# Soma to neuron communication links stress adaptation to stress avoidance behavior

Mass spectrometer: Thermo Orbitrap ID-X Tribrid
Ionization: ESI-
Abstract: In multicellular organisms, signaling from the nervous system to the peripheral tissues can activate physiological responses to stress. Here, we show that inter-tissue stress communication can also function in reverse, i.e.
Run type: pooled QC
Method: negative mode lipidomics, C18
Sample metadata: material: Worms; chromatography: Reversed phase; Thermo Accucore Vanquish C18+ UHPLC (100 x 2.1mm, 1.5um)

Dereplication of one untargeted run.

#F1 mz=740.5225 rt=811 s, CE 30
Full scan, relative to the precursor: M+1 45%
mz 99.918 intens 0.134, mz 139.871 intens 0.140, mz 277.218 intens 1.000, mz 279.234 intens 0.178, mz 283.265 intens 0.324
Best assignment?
Ion C41H75NO8P-, likely [M-H]- of C41H76NO8P; structure open. Class: Glycerophospholipids. Confidence 0.97.
Peak formulas, by exact mass: 277.218: C18H29O2-

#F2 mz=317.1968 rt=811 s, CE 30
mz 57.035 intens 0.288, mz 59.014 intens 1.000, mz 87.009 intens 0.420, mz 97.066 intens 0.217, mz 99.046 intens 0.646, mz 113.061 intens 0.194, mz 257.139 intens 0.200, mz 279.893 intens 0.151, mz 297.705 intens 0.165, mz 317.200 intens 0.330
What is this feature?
Ion formula C16H29O6-; adduct and structure open. Confidence 0.98.
Peak formulas, by exact mass: 317.200: C16H29O6- (precursor); 257.139: C13H21O5- (loss of C3H8O); 113.061: C6H9O2-; 99.046: C5H7O2-; 97.066: C6H9O-; 87.009: C3H3O3-; 59.014: C2H3O2-; 57.035: C3H5O-

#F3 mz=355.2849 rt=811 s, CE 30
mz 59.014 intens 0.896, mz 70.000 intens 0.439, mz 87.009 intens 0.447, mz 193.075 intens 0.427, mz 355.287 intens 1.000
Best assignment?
Ion formula C21H39O4-; adduct and structure open. Confidence 0.99.
Peak formulas, by exact mass: 355.287: C21H39O4- (precursor); 87.009: C3H3O3-; 59.014: C2H3O2-
